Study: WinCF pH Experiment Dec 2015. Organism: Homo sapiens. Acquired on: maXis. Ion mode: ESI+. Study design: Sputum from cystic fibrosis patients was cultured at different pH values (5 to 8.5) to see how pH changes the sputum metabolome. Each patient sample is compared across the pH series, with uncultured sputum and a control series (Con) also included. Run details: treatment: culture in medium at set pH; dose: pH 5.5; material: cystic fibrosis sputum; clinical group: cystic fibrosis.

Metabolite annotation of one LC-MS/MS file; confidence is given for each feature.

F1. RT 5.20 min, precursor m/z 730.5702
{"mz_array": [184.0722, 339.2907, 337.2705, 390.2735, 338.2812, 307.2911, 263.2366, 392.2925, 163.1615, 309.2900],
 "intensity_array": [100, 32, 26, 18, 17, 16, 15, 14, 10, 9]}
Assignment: Ion formula C41H81NO7P+; adduct and structure open. Class: Glycerophospholipids. (p = 0.97).
Peak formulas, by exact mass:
  390.2735 C20H41NO4P+
  339.2907 C24H37N+•
  337.2705 C21H37O3+
  263.2366 C18H31O+

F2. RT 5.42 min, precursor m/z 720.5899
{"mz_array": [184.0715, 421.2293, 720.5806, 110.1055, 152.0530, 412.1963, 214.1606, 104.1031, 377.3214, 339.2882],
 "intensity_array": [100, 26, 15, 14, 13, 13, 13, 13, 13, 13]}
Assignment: ether phosphatidylcholine; PC O-32:0; C40H82NO7P; [M+H]+.
Peak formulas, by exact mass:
  720.5806 C40H83NO7P+ precursor
  377.3214 C28H41+
  339.2882 C21H39O3+

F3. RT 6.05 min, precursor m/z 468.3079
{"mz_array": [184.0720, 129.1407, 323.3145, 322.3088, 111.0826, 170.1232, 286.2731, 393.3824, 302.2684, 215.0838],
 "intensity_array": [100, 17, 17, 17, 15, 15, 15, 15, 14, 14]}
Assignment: Lipid: LPC 14:0 (C22H46NO7P, [M+H]+).
Peak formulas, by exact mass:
  322.3088 C21H40NO+
  302.2684 C17H36NO3+
  286.2731 C17H36NO2+

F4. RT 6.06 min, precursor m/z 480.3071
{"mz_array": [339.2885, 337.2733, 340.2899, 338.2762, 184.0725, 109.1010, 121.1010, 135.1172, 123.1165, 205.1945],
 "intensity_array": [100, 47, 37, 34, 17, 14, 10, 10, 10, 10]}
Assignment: Ion formula C23H47NO7P+; adduct and structure open. Class: Glycerophospholipids. (p = 0.97).
Peak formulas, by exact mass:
  339.2885 C21H39O3+
  337.2733 C21H37O3+
  205.1945 C15H25+
  135.1172 C10H15+
  123.1165 C9H15+
  121.1010 C9H13+
  109.1010 C8H13+

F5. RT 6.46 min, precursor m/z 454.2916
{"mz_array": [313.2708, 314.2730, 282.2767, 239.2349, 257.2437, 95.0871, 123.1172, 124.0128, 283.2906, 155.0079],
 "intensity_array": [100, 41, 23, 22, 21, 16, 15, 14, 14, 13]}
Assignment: Ion formula C21H45NO7P+; adduct and structure open. (p = 0.99).
Peak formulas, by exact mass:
  313.2708 C19H37O3+
  282.2767 C18H36NO+
  239.2349 C16H31O+
  123.1172 C9H15+

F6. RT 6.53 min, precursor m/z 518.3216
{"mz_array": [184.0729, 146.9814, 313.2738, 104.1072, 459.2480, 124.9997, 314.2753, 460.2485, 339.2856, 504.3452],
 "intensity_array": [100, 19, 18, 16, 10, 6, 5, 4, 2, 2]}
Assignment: Ion formula C24H50NNaO7P+; adduct and structure open. (p = 1.00).
Peak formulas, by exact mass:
  459.2480 C21H41NaO7P+ loss of C3H9N
  313.2738 C19H37O3+
  146.9814 C2H5NaO4P+
  104.1072 C5H14NO+

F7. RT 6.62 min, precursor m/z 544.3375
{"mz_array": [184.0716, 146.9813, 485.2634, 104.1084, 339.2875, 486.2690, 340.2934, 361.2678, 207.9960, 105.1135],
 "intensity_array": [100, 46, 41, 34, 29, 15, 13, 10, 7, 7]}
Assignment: Ion formula C26H52NNaO7P+; adduct and structure open. Class: Glycerophospholipids. (p = 0.95).
Peak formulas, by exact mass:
  485.2634 C23H43NaO7P+ loss of C3H9N
  361.2678 C21H38NaO3+
  207.9960 C3H8NNaO6P+
  146.9813 C2H5NaO4P+

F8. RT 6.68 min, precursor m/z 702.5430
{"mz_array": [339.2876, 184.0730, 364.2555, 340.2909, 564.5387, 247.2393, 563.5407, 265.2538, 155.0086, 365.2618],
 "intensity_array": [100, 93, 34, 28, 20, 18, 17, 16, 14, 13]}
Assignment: Level 4: C39H77NO7P+.
Peak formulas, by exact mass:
  563.5407 C37H71O3+
  339.2876 C21H39O3+
  247.2393 C18H31+

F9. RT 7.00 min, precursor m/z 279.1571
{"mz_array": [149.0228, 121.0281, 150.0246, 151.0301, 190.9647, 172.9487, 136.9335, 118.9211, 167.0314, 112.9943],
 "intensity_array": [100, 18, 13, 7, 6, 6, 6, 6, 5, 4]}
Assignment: C16H23O4+; most likely C16H22O4 as [M+H]+. No structure assigned. Class: Benzene and substituted derivatives. (p = 1.00).
Peak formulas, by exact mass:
  149.0228 C8H5O3+
  121.0281 C7H5O2+

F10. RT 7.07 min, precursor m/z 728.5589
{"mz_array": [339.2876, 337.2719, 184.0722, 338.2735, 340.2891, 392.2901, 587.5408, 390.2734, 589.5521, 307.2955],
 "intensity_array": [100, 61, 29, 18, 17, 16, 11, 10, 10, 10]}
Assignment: Ion formula C41H79NO7P+; adduct and structure open. Class: Glycerophospholipids. (p = 0.94).
Peak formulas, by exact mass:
  589.5521 C39H73O3+
  587.5408 C39H71O3+
  392.2901 C20H43NO4P+
  390.2734 C20H41NO4P+
  339.2876 C21H39O3+
  337.2719 C21H37O3+

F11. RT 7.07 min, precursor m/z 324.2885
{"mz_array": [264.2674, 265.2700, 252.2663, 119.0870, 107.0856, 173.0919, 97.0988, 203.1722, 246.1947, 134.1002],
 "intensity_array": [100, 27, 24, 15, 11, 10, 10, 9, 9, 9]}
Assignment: Ion formula C20H38NO2+; adduct and structure open. (p = 0.96).
Peak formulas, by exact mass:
  264.2674 C18H34N+ loss of C2H4O2
  252.2663 C17H34N+ loss of C3H4O2
  107.0856 C8H11+

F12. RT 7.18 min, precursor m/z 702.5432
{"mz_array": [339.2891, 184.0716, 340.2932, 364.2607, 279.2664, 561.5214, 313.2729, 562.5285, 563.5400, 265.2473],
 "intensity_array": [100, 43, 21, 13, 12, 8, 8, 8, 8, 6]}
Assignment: Ion formula C39H77NO7P+; adduct and structure open. Class: Glycerophospholipids. (p = 1.00).
Peak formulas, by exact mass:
  563.5400 C37H71O3+
  562.5285 C33H73NO3P+
  561.5214 C37H69O3+
  339.2891 C21H39O3+
  313.2729 C19H37O3+
  279.2664 C19H35O+

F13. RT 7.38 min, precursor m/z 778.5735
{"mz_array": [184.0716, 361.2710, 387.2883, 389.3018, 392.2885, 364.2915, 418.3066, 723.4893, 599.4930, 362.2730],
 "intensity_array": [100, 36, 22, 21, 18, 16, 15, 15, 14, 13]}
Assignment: Level 4: C45H81NO7P+.
Peak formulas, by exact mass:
  392.2885 C20H43NO4P+
  389.3018 C25H41O3+
  387.2883 C25H39O3+
  361.2710 C23H37O3+

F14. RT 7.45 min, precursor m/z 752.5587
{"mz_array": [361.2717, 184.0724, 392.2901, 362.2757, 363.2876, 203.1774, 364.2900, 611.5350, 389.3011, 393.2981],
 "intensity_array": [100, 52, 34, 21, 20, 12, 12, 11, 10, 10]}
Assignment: Ion formula C43H79NO7P+; adduct and structure open. Class: Glycerophospholipids. (p = 0.99).
Peak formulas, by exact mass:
  611.5350 C41H71O3+
  393.2981 C24H41O4+
  392.2901 C20H43NO4P+
  389.3011 C25H41O3+
  363.2876 C23H39O3+
  361.2717 C23H37O3+
  203.1774 C15H23+

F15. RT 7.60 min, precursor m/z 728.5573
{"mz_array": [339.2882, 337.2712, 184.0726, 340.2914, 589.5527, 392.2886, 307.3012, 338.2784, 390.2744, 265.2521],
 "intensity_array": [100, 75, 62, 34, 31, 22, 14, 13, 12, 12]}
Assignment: Ion formula C41H79NO7P+; adduct and structure open. Class: Glycerophospholipids. (p = 0.94).
Peak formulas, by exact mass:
  589.5527 C39H73O3+
  392.2886 C20H43NO4P+
  390.2744 C20H41NO4P+
  339.2882 C21H39O3+
  338.2784 C17H41NO3P+
  337.2712 C21H37O3+
  265.2521 C18H33O+

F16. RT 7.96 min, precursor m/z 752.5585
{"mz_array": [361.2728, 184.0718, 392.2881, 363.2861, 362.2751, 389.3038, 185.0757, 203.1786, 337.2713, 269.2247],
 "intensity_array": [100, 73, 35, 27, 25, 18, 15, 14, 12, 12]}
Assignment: Ion formula C43H79NO7P+; adduct and structure open. Class: Glycerophospholipids. (p = 0.99).
Peak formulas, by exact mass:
  392.2881 C20H43NO4P+
  389.3038 C25H41O3+
  363.2861 C23H39O3+
  361.2728 C23H37O3+
  337.2713 C21H37O3+
  269.2247 C20H29+
  203.1786 C15H23+

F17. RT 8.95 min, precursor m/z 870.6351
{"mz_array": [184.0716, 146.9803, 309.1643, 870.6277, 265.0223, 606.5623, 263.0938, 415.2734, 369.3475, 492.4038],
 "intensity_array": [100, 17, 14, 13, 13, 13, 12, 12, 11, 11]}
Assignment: No confident match or formula.

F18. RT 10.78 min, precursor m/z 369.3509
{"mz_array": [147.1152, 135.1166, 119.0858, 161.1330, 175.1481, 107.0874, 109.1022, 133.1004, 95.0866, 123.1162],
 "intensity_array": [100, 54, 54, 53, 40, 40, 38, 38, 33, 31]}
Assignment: Ion formula C27H45+; adduct and structure open. (p = 0.97).
Peak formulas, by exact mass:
  175.1481 C13H19+
  161.1330 C12H17+
  147.1152 C11H15+
  135.1166 C10H15+
  133.1004 C10H13+
  123.1162 C9H15+
  119.0858 C9H11+

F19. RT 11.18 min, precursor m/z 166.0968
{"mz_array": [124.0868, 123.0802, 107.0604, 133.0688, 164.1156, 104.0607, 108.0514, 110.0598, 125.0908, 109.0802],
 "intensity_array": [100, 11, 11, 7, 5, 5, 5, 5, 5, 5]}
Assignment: C8H12N3O+; most likely C8H11N3O as [M+H]+. No structure assigned. (p = 0.92).
Peak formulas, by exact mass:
  124.0868 C6H10N3+ loss of C2H2O
  110.0598 C6H8NO+ loss of C2H4N2
  107.0604 C6H7N2+ loss of C2H5NO
Candidates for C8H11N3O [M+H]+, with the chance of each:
  N-(4,6-dimethylpyrimidin-2-yl)acetamide, CC(=O)Nc1nc(C)cc(C)n1, p=0.18
  not listed, p=0.82

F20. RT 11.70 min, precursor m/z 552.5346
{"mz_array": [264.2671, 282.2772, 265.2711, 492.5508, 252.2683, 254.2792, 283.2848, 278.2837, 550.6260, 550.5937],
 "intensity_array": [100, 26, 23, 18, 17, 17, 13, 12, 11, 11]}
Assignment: [M+H]+ of Cer 18:1;O2/17:0, C35H69NO3 (rule-based lipid annotation). Double-bond positions are not determined.
Peak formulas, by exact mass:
  282.2772 C18H36NO+
  278.2837 C19H36N+
  264.2671 C18H34N+
  252.2683 C17H34N+

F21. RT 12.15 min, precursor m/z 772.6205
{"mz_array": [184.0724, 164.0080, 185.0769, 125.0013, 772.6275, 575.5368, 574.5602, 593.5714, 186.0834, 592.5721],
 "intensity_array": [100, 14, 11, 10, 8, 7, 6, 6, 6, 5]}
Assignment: ether phosphatidylcholine; PC O-36:2; C44H86NO7P; [M+H]+.
Peak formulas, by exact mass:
  772.6275 C44H87NO7P+ precursor
  575.5368 C38H71O3+
